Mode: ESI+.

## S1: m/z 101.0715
55.055 [3.0]
56.050 [4.9] [C3H6N+ (loss of CH3NO)]
58.066 [6.9] [C3H8N+ (loss of HNCO)]
59.061 [100.0] [C2H7N2+ (loss of C2H2O)]
60.045 [6.8] [C2H6NO+ (loss of C2H3N)]
74.061 [4.3] [C3H8NO+ (loss of HCN)]
74.097 [5.0]
82.066 [4.2]
83.086 [4.0]
101.071 [5.1] [C4H9N2O+ precursor]
Call: Ion C4H9N2O+, likely [M+H]+ of C4H8N2O; structure open. Likely class: Carboxylic acids and derivatives. Estimated probability 0.91. RT 288 s.
Chance of each structure for C4H8N2O [M+H]+: CC(=O)N(C)C=N (in silico), p=20%; not listed, p=80%

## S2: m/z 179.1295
58.066 [20.3] [C3H8N+]
68.050 [22.7] [C4H6N+]
88.022 [46.5]
91.055 [40.3] [C7H7+ (loss of C2H8N4)]
95.061 [53.6] [C5H7N2+ (loss of C4H8N2)]
96.056 [16.9] [C4H6N3+ (loss of C5H9N)]
97.076 [27.1] [C5H9N2+ (loss of C4H6N2)]
110.072 [29.7] [C5H8N3+ (loss of C4H7N)]
116.972 [25.0]
119.049 [47.5]
121.076 [17.0] [C7H9N2+ (loss of C2H6N2)]
122.071 [15.3] [C6H8N3+ (loss of C3H7N)]
136.087 [39.5] [C7H10N3+ (loss of C2H5N)]
137.082 [100.0] [C6H9N4+ (loss of C3H6)]
138.103 [34.9] [C7H12N3+ (loss of C2H3N)]
139.988 [16.2]
164.040 [15.6]
179.129 [18.8] [C9H15N4+ precursor]
Call: The ion is C9H15N4+. Estimated probability 1.00. RT 291 s.

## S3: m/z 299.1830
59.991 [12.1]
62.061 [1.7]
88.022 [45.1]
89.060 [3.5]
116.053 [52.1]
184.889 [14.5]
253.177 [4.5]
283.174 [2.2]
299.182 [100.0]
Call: No confident match or formula. RT 295 s.

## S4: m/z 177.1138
68.050 [27.9] [C4H6N+]
88.022 [59.6]
91.055 [31.9] [C7H7+ (loss of C2H6N4)]
95.061 [78.2] [C5H7N2+ (loss of C4H6N2)]
109.076 [24.2] [C6H9N2+ (loss of C3H4N2)]
110.071 [33.9] [C5H8N3+ (loss of C4H5N)]
119.049 [44.5]
122.071 [24.3] [C6H8N3+ (loss of C3H5N)]
134.071 [41.2] [C7H8N3+ (loss of C2H5N)]
135.067 [44.3] [C6H7N4+ (loss of C3H6)]
135.079 [33.2] [C7H9N3+•]
135.092 [23.4] [C8H11N2+ (loss of CH2N2)]
136.075 [23.3] [C6H8N4+•]
136.087 [91.1] [C7H10N3+ (loss of C2H3N)]
137.082 [100.0] [C6H9N4+ (loss of C3H4)]
148.112 [27.9]
175.098 [24.0]
177.114 [81.1] [C9H13N4+ precursor]
Call: The ion is C9H13N4+. Estimated probability 0.99. RT 305 s.

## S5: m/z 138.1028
56.050 [18.3] [C3H6N+ (loss of C4H6N2)]
57.045 [9.1] [C2H5N2+ (loss of C5H7N)]
68.050 [6.6] [C4H6N+ (loss of C3H6N2)]
69.045 [9.5] [C3H5N2+ (loss of C4H7N)]
95.061 [13.6] [C5H7N2+ (loss of C2H5N)]
96.069 [5.5]
97.076 [17.5] [C5H9N2+ (loss of C2H3N)]
98.072 [33.6] [C4H8N3+ (loss of C3H4)]
108.081 [10.7]
109.076 [8.3] [C6H9N2+ (loss of CH3N)]
110.071 [8.9] [C5H8N3+ (loss of C2H4)]
116.972 [7.0]
121.076 [14.0] [C7H9N2+ (loss of NH3)]
122.071 [17.6] [C6H8N3+ (loss of CH4)]
136.062 [18.6]
136.086 [11.4]
136.112 [25.2]
138.102 [100.0] [C7H12N3+ precursor]
Call: The ion is C7H12N3+. Estimated probability 0.99. RT 320 s.

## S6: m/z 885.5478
67.055 [16.4] [C5H7+]
69.070 [7.2] [C5H9+]
71.086 [9.2] [C5H11+]
79.055 [5.2] [C6H7+]
81.070 [16.8] [C6H9+]
83.086 [5.4] [C6H11+]
91.055 [5.0] [C7H7+]
93.070 [5.9] [C7H9+]
95.086 [16.0] [C7H11+]
109.101 [5.3] [C8H13+]
203.052 [6.6] [C6H12NaO6+]
283.018 [100.0] [C6H13NaO9P+]
341.303 [5.8]
603.535 [7.1]
625.515 [6.5]
627.533 [9.1] [C39H72NaO4+]
883.771 [16.5]
885.542 [8.3] [C45H83NaO13P+ precursor]
Call: Ion C45H83NaO13P+, likely [M+Na]+ of C45H83O13P; structure open. Likely class: Glycerophospholipids. Estimated probability 0.94. RT 331 s.

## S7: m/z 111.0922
54.035 [0.9]
59.061 [3.1] [C2H7N2+ (loss of C4H4)]
68.050 [2.1] [C4H6N+ (loss of C2H5N)]
69.045 [19.6] [C3H5N2+ (loss of C3H6)]
70.029 [1.1]
70.066 [24.1] [C4H8N+ (loss of C2H3N)]
71.061 [1.1] [C3H7N2+ (loss of C3H4)]
83.061 [7.6] [C4H7N2+ (loss of C2H4)]
88.005 [3.2]
89.002 [0.9]
93.045 [5.2]
94.066 [1.5] [C6H8N+ (loss of NH3)]
95.024 [5.4]
95.061 [1.4] [C5H7N2+ (loss of CH4)]
96.069 [1.0]
96.081 [3.1]
109.076 [14.4]
111.092 [100.0] [C6H11N2+ precursor]
Call: The ion is C6H11N2+. Estimated probability 0.96. RT 333 s.

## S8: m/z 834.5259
67.055 [16.3] [C5H7+]
71.086 [8.8] [C5H11+]
79.055 [11.4] [C6H7+]
81.070 [14.2] [C6H9+]
86.097 [43.3] [C5H12N+]
91.055 [13.5] [C7H7+]
93.070 [9.5] [C7H9+]
95.086 [12.2] [C7H11+]
110.021 [9.5] [C3H5NNaO2+]
120.966 [33.5]
146.982 [20.2] [C2H5NaO4P+]
184.073 [10.9]
204.087 [13.9] [C8H14NO5+]
207.998 [100.0] [C3H8NNaO6P+]
649.517 [15.0]
651.529 [22.4]
652.603 [12.1]
776.594 [22.7]
Call: The ion is C44H78NNaO10P+. Likely class: Glycerophospholipids. Another ion of the same compound would help confirm this. Estimated probability 0.94. RT 335 s.

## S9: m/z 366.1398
60.045 [33.3] [C2H6NO+]
61.029 [18.3] [C2H5O2+]
73.029 [8.5] [C3H5O2+]
84.045 [31.2] [C4H6NO+]
85.029 [13.0] [C4H5O2+]
90.977 [12.3]
96.045 [33.5] [C5H6NO+]
97.029 [20.7] [C5H5O2+]
98.060 [28.6] [C5H8NO+]
108.045 [9.8] [C6H6NO+]
109.029 [8.7] [C6H5O2+]
126.055 [64.6] [C6H8NO2+]
138.055 [92.3] [C7H8NO2+]
144.065 [85.6] [C6H10NO3+]
168.066 [20.7] [C8H10NO3+]
186.076 [100.0] [C8H12NO4+]
204.087 [85.7] [C8H14NO5+]
366.139 [22.3] [C14H24NO10+ precursor]
Call: The ion is C14H24NO10+. Likely class: Organooxygen compounds. Estimated probability 1.00. RT 348 s.

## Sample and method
MS platform: Q Exactive Plus
Method: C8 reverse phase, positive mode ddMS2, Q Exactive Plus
Run type: blank
Project: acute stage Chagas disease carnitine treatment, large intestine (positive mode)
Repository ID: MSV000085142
